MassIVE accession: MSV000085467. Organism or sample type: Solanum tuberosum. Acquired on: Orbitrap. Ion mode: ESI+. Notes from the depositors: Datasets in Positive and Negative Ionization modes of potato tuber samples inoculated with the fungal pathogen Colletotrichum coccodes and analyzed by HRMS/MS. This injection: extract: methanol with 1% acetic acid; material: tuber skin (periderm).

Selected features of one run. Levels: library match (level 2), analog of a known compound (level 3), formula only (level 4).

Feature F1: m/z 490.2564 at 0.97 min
- 70.0660/20 C4H8N+
- 72.0818/11 C4H10N+
- 84.0815/2
- 100.0764/7 C5H10NO+
- 123.0444/28 C7H7O2+
- 139.0395/4 C7H7O3+
- 155.1185/3
- 163.0398/4 C9H7O3+
- 165.0553/20 C9H9O3+
- 177.0551/3
- 220.0975/4 C12H14NO3+
- 222.1129/100 C12H16NO3+
- 238.1081/8 C12H16NO4+
- 275.9724/5
- 293.1864/5 C16H25N2O3+
- 310.2128/7 C16H28N3O3+
- 472.2440/15 C25H34N3O6+ loss of H2O
- 490.2558/86 C25H36N3O7+ (precursor)
Ion C25H36N3O7+, likely [M+H]+ of C25H35N3O7; structure open. (p = 0.98)

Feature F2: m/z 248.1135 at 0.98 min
- 69.0708/10 C5H9+
- 71.0137/12 C3H3O2+
- 86.0973/100 C5H12N+
- 88.0400/5 C3H6NO2+
- 89.0241/15 C3H5O3+
- 99.0084/3
- 116.0346/3 C4H6NO3+
- 132.1021/8 C6H14NO2+
- 134.0453/8 C4H8NO4+
- 156.1020/17
- 202.1077/66 C9H16NO4+ loss of CH2O2
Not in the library, but it fragments like 2-(3-carboxypropanoylamino)-3-methylpentanoic acid (CCC(C)C(NC(=O)CCC(=O)O)C(=O)O) offset by +15.9949 = +O. (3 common, 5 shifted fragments) Formula C10H17NO6, [M+H]+. The link is tentative.

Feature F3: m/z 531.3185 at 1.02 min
- 65.9664/3
- 100.0765/4 C5H10NO+
- 111.1318/3
- 112.1126/5 C7H14N+
- 123.0448/19 C7H7O2+
- 165.0554/18 C9H9O3+
- 222.1127/100 C12H16NO3+
- 293.1865/43 C16H25N2O3+
- 309.7433/4
- 496.2472/5
- 531.3187/54 C28H43N4O6+ (precursor)
[M+H]+ of Kukoamine A (C28H42N4O6); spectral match. O=C(CCc1ccc(O)c(O)c1)NCCCNCCCCNCCCNC(=O)CCc1ccc(O)c(O)c1 The spectrum does not separate it from Kukoamine B (NCCCN(CCCCNCCCNC(=O)CCc1ccc(O)c(O)c1)C(=O)CCc1ccc(O)c(O)c1). Belongs to Phenols.

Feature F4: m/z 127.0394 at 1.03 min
- 53.0396/8 C4H5+ loss of C2H2O3
- 55.0188/3
- 56.9657/2
- 67.9358/2
- 69.0344/9 C4H5O+ loss of C2H2O2
- 71.0501/4
- 81.0344/43 C5H5O+ loss of CH2O2
- 84.9606/8
- 85.9639/4
- 99.0447/4
- 109.0290/100 C6H5O2+ loss of H2O
- 127.0394/57 C6H7O3+ (precursor)
Composition C6H7O3+; not identified further. (p = 1.00)

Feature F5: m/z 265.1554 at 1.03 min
- 55.0553/5 C4H7+
- 72.0817/100 C4H10N+
- 89.0396/6 C7H5+
- 112.1126/24 C7H14N+
- 117.0339/10 C8H5O+
- 120.0814/8 C8H10N+
- 123.0444/8 C7H7O2+
- 129.1391/16 C7H17N2+
- 131.0498/5 C9H7O+
- 135.0442/14 C8H7O2+
- 139.9859/6
- 145.0289/37 C9H5O2+
- 163.0392/75 C9H7O3+
- 166.0868/13 C9H12NO2+ loss of C5H9NO
- 177.0548/63 C10H9O3+ loss of C4H12N2
- 222.1127/15 C12H16NO3+ loss of C2H5N
- 265.1557/9 C14H21N2O3+ (precursor)
Ion C14H21N2O3+, likely [M+H]+ of C14H20N2O3; structure open. Class: Cinnamic acids and derivatives. (p = 0.96).
Chance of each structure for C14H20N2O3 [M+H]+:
Feruloylputrescine, COc1cc(C=CC(=O)NCCCCN)ccc1O 32%
N-(5-aminopentyl)-3-(3,4-dihydroxyphenyl)prop-2-enamide, NCCCCCNC(=O)C=Cc1ccc(O)c(O)c1 (in silico) 11%
COc1ccc(C=CC(=O)NCCCCN)cc1O 8%
other 49%

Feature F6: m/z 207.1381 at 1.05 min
- 67.0552/17 C5H7+
- 91.0550/13 C7H7+
- 93.0707/9 C7H9+
- 95.0863/86 C7H11+
- 105.0705/11 C8H9+
- 107.0862/18 C8H11+
- 119.0496/13 C8H7O+ loss of C5H12O
- 119.0860/14 C9H11+ loss of C4H8O2
- 121.1015/10 C9H13+ loss of C4H6O2
- 123.0809/50 C8H11O+ loss of C5H8O
- 147.0444/13
- 147.1167/10 C11H15+ loss of C2H4O2
- 149.0965/100 C10H13O+ loss of C3H6O
- 161.1325/17 C12H17+ loss of CH2O2
- 165.1276/12 C11H17O+ loss of C2H2O
- 175.0398/16
- 189.1275/24 C13H17O+ loss of H2O
- 207.1375/45 C13H19O2+ (precursor)
Composition C13H19O2+; not identified further. (p = 1.00)

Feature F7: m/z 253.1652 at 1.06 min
- 57.0345/63 C3H5O+
- 57.0708/4
- 61.0294/4
- 69.0709/100 C5H9+
- 71.0862/8 C5H11+
- 75.0450/94 C3H7O2+
- 84.9608/2
- 87.0449/10 C4H7O2+
- 87.0811/23 C5H11O+
- 89.0606/3
- 91.0397/4
- 91.9690/5
- 93.0554/84 C3H9O3+
- 105.0551/3
- 161.1175/42 C8H17O3+ loss of C3H8O3
- 253.1652/35 C11H25O6+ (precursor)
Ion C11H25O6+, likely [M+H]+ of C11H24O6; structure open. Class: Glycerolipids. (p = 0.99).
Chance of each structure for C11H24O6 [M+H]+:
CC(C)(COCC(O)CO)COCC(O)CO 18%
3-[5-(2,3-dihydroxypropoxy)pentoxy]propane-1,2-diol, OCC(O)COCCCCCOCC(O)CO 13%
3-[2-(2,3-dihydroxypropoxymethyl)butoxy]propane-1,2-diol, CCC(COCC(O)CO)COCC(O)CO 7%
other 62%

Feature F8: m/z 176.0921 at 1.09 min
- 67.0552/13 C5H7+
- 94.0658/10 C6H8N+ loss of CH6O4
- 95.0496/28 C6H7O+ loss of CH7NO3
- 97.0290/51 C5H5O2+ loss of C2H9NO2
- 98.0608/23 C5H8NO+ loss of C2H6O3
- 106.9928/8
- 112.0768/8 C6H10NO+ loss of CH2O2 + H2O
- 113.0605/8 C6H9O2+ loss of CH5NO2
- 116.0706/11 C5H10NO2+ loss of C2H4O2
- 122.0601/9 C7H8NO+ loss of 3 H2O
- 123.0444/17 C7H7O2+ loss of 2 H2O + NH3
- 125.0028/30
- 131.0493/6
- 140.0709/100 C7H10NO2+ loss of 2 H2O
- 141.0548/33 C7H9O3+ loss of H2O + NH3
- 158.0817/53 C7H12NO3+ loss of H2O
- 159.0653/6 C7H11O4+ loss of NH3
- 176.0921/79 C7H14NO4+ (precursor)
Ion C7H14NO4+, likely [M+H]+ of C7H13NO4; structure open. (p = 0.71).
Chance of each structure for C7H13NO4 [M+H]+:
Calistegin B2, OC1C2CCC(O)(N2)C(O)C1O 7%
3,5-dihydroxy-7-iminoheptanoic acid, N=CCC(O)CC(O)CC(=O)O 6%
other 87%
